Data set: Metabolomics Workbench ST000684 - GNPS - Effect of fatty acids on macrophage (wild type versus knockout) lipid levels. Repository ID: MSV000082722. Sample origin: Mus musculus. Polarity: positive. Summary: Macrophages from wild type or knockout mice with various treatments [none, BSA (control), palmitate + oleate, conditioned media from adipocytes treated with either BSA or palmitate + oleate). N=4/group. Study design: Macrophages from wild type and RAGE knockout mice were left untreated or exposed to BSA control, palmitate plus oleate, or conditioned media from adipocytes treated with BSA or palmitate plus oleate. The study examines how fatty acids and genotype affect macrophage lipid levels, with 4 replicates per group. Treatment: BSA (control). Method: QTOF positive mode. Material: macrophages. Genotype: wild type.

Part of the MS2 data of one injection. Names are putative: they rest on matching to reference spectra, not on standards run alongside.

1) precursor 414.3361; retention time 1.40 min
88.1138 32
102.1276 35
133.1023 32
145.0974 21
147.1161 39
149.1292 40
157.0992 21
159.1180 21
161.1315 44 C12H17+
181.1234 20
213.1596 31
215.1787 42 C16H23+
231.1740 26
253.1939 229 C19H25+
271.1507 33
271.2088 56
283.2432 149 C21H31+
378.2938 25
379.2996 218 C27H39O+
396.2958 33
397.3095 999 C27H41O2+
414.3345 737 precursor
What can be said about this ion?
Composition C27H44NO2+; not identified further. (p = 0.97)

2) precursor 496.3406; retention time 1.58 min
60.0828 10
86.0977 37
104.1076 176 C5H14NO+
125.0001 51 C2H6O4P+
166.0628 21
184.0731 569 C5H15NO4P+
258.1105 27
313.2744 69 C19H37O3+
419.2552 29 C21H40O6P+
478.3305 423 C24H49NO6P+
494.7604 34
496.3396 999 precursor
Which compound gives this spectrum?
Level 3: LPC 16:0 | C24H50NO7P | [M+H]+. Branching and the place of the chain on the backbone are not determined.

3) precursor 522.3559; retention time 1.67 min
86.0973 10
104.1072 39 C5H14NO+
124.9997 14
184.0730 364 C5H15NO4P+
258.1096 5
339.2907 11
504.3453 110 C26H51NO6P+
520.6934 8
522.3557 999 precursor
What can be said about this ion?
[M+H]+ of LPC 18:1, C26H52NO7P (rule-based lipid annotation).

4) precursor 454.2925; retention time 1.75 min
62.0625 11
155.0118 12
216.0629 8
239.2369 8
282.2789 51 C18H36NO+
313.2738 667 C19H37O3+
393.2394 57 C19H38O6P+
413.2665 14
436.2830 243 C21H43NO6P+
454.2943 999 precursor
What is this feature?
LPE 16:0, C21H44NO7P, [M+H]+; lysophosphatidylethanolamine by its class-specific fragments.

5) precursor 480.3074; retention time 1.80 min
104.1059 23
124.9992 16
181.0248 22
184.0721 27
240.0975 26
265.2549 26
308.2943 50 C20H38NO+
339.2889 999 C21H39O3+
419.2551 43 C21H40O6P+
462.2985 260 C23H45NO6P+
463.2983 26
Annotation?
lysophosphatidylethanolamine; LPE 18:1; C23H46NO7P; [M+H]+. Double-bond position and branching are not determined.

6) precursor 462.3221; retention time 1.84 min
109.1015 13
121.1014 14
135.1163 21
145.0991 10
149.1316 71 C11H17+
191.1044 21
205.1950 37
217.1206 12
233.1513 19
245.1529 11
255.2092 15
283.2056 13
300.2355 14
301.2163 999 C20H29O2+
318.2432 75 C20H32NO2+
319.2272 261 C20H31O3+
427.2950 12
445.2966 51 C27H41O5+
462.3202 114 precursor
What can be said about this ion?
Composition C27H44NO5+; not identified further. (p = 0.99)

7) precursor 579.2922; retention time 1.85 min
301.1400 999 C16H22NaO4+
301.1829 10
458.2073 15
519.2668 16
520.3061 10
579.2943 194 precursor
What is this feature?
Composition C32H44NaO8+; not identified further. (p = 0.92)

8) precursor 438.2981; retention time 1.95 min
84.0820 6
155.0099 15 C3H8O5P+
266.2837 405 C18H36N+
284.2950 210 C18H38NO+
364.2605 47 C18H39NO4P+
395.2556 19
420.2875 205 C21H43NO5P+
421.3479 6
438.2980 999 precursor
Which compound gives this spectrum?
Lipid LPE O-16:1 (C21H44NO6P, [M+H]+), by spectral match.

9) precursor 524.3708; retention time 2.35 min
86.0977 16
104.1083 90
124.9999 21 C2H6O4P+
166.0621 8
184.0732 363 C5H15NO4P+
258.1110 14
341.3048 32 C21H41O3+
447.2873 13
506.3609 240 C26H53NO6P+
522.6981 14
524.3702 999 precursor
What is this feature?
LPC 18:0, C26H54NO7P, [M+H]+; lysophosphatidylcholine by its class-specific fragments.

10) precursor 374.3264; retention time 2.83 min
67.0565 32
69.0718 36
81.0704 30
83.0875 35
95.0845 46 C7H11+
97.1038 33
107.0872 37
109.1020 31
121.1010 81 C9H13+
123.1136 27
125.1336 30
135.1179 100 C10H15+
149.1308 40
163.1471 36
165.1705 26
247.2409 284 C18H31+
265.2539 642 C18H33O+
283.2642 117 C18H35O2+
325.2914 29
339.2886 945 C21H39O3+
357.3000 999 C21H41O4+
374.3271 318 precursor
What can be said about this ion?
[M+NH4]+ of MG 18:1, C21H40O4. (p = 0.90)

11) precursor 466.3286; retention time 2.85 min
84.0809 5
149.0242 6
155.0098 18
198.0537 6
294.3158 485 C20H40N+
307.1882 6
312.3267 260 C20H42NO+
392.2915 60 C20H43NO4P+
423.2884 24 C21H44O6P+
431.3178 11
448.3199 227 C23H47NO5P+
466.3295 999 precursor
What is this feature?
Ion C23H49NO6P+, likely [M+H]+ of C23H48NO6P; structure open. (p = 0.98)

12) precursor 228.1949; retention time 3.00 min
55.0576 56
67.0574 167
79.0574 48
81.0723 101
83.0854 70 C6H11+
83.0987 31
91.0549 32 C7H7+
95.0858 270 C7H11+
97.1004 60 C7H13+
109.1030 118
119.0837 77
123.0813 43 C8H11O+
123.1192 55
133.1018 68 C10H13+
135.1201 65
147.1165 62 C11H15+
149.1298 37
151.1529 73
175.1489 356 C13H19+
193.1582 295 C13H21O+
211.1713 221
228.1946 999 precursor
Identity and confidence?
Composition C13H26NO2+; not identified further. Class: Fatty Acyls. (p = 1.00)

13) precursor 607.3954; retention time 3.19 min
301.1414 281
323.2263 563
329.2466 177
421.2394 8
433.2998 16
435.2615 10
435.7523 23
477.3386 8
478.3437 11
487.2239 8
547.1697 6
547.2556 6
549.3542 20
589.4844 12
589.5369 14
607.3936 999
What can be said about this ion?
No confident match or formula.

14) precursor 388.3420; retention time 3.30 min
55.0563 14
57.0724 28
71.0872 30
83.0496 31
101.0597 121 C5H9O2+
111.0439 204 C6H7O2+
129.0541 637 C6H9O3+
147.0646 202 C6H11O4+
241.1793 189
259.1888 257 C14H27O4+
353.3068 11
371.3161 999 C22H43O4+
388.3404 147 precursor
Identity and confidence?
Composition C22H46NO4+; not identified further. Class: Fatty Acyls. (p = 1.00)

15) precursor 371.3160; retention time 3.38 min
55.0565 33
57.0732 44
59.0636 90
71.0864 47 C5H11+
83.0499 39 C5H7O+
101.0222 15
101.0602 152 C5H9O2+
111.0445 288 C6H7O2+
111.0814 10
113.1320 12
129.0546 774 C6H9O3+
147.0655 189 C6H11O4+
241.1803 174 C14H25O3+
259.1896 257 C14H27O4+
268.9734 14
326.3315 13
353.2460 16
353.3190 10
354.1796 12
354.3414 28
355.2189 12
371.3158 999 precursor
What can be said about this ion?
Ion C22H43O4+, likely [M+H]+ of C22H42O4; structure open. (p = 0.99).
Candidates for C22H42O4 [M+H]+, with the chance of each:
- Di(2-ethylhexyl) adipate, CCCCC(CC)COC(=O)CCCCC(=O)OCC(CC)CCCC (30%)
- Dioctyl adipate, CCCCCCCCOC(=O)CCCCC(=O)OCCCCCCCC (12%)
- bis(6-methylheptyl) hexanedioate, CC(C)CCCCCOC(=O)CCCCC(=O)OCCCCCC(C)C (4%)
- not listed (54%)

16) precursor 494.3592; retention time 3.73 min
155.0122 8
322.3472 219 C22H44N+
340.3587 127 C22H46NO+
413.2675 5
420.3241 31 C22H47NO4P+
420.3489 12
451.3114 8
476.2372 22
476.3497 108 C25H51NO5P+
477.3137 5
494.3616 999 precursor
Annotation?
[M+H]+ of LPE O-20:1, C25H52NO6P. (p = 0.91)

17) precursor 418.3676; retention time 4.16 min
159.1161 15
175.1097 16
189.1272 10
257.1895 14
271.2063 18
325.2893 14
329.2818 12
355.3339 21
365.3203 75 C27H41+
383.3287 281 C27H43O+
401.3408 999 C27H45O2+
418.3669 148 precursor
What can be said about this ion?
Composition C27H48NO2+; not identified further. (p = 1.00)

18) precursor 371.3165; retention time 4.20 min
55.0576 31
57.0716 32
59.0627 136
59.0862 9
71.0877 62
83.0505 43
88.1134 14
101.0606 194 C5H9O2+
111.0436 323 C6H7O2+
113.1342 14
129.0542 805 C6H9O3+
147.0650 206 C6H11O4+
212.2361 10
241.1807 189 C14H25O3+
259.1898 221 C14H27O4+
266.9669 18
312.3221 34
313.3390 9
353.3213 29
354.3106 9
354.3421 30
371.3169 999 precursor
What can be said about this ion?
Composition C22H43O4+; not identified further. (p = 1.00)

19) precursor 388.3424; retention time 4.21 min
55.0577 13
57.0729 27
71.0869 31
83.0507 23
101.0601 96 C5H9O2+
111.0443 171 C6H7O2+
129.0546 520 C6H9O3+
147.0651 170 C6H11O4+
241.1794 146
259.1902 226 C14H27O4+
339.3264 10
371.2339 17
371.3166 999 C22H43O4+
388.3468 174
Best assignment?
Composition C22H46NO4+; not identified further. Class: Fatty Acyls. (p = 1.00)

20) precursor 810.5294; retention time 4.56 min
184.0726 26
311.2569 999 C19H35O3+
335.2632 14
337.2755 20
385.2738 724
387.2889 13
621.4825 26
621.5177 17
625.5189 41
651.5358 13
669.5450 63 C43H73O5+
751.4915 30
752.5829 21
757.4508 25
757.4884 26
775.4941 130 C44H72O9P+
792.4974 20
792.5509 16
792.5881 42
793.4749 76
793.5046 242 C44H74O10P+
810.5411 907
What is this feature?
Ion C44H77NO10P+, likely [M+NH4]+ of C44H73O10P; structure open. Class: Glycerophospholipids. (p = 0.97)

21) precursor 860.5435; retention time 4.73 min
203.1784 18
269.2249 26
361.2732 990 C23H37O3+
385.2730 999
441.2959 525 C21H46O7P+
442.2988 486
671.5056 45
802.5941 30
807.4993 50 C48H72O8P+
825.5096 194 C48H74O9P+
843.5126 478 C48H76O10P+
What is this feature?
Tentative composition C48H79NO10P+.

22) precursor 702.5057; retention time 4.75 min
124.9996 6
184.0735 278 C5H15NO4P+
207.0329 6
223.0639 14
266.9994 11
281.0491 20
297.0809 8
341.0189 26
355.0724 51
371.1020 49
429.0878 38
445.1215 33
667.1796 14
702.5092 999 precursor
Annotation?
Lipid: PC 30:2 (C38H72NO8P, [M+H]+).

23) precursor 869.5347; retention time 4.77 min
131.0867 7
145.1041 8
184.0734 15
295.2537 10
369.2733 8
384.0501 10
385.2747 542 C25H37O3+
386.2733 18
387.2905 720 C25H39O3+
517.4872 10
523.2777 9
697.5218 36
697.5501 12
809.5705 12
811.6159 13
826.4825 17
851.5314 77
851.6027 8
852.5435 12
869.5392 999 precursor
Identity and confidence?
Tentative composition C50H78O10P+.

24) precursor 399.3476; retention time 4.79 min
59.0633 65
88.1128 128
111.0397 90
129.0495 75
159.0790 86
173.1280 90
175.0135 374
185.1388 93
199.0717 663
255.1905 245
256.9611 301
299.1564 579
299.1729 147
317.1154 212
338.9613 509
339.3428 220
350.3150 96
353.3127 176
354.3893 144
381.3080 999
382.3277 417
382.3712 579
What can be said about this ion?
Unknown.

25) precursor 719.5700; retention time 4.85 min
124.9994 8
184.0726 401 C5H15NO4P+
185.0749 12
301.1412 27
441.2975 82 C21H46O7P+
447.3349 23 C23H48N2O4P+
465.3453 364 C23H50N2O5P+
547.4739 19
578.5208 6
604.5355 17
701.5567 91 C39H78N2O6P+
719.5684 999 precursor
Which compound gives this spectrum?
Ion C39H80N2O7P+, likely [M+H]+ of C39H79N2O7P; structure open. (p = 0.90)
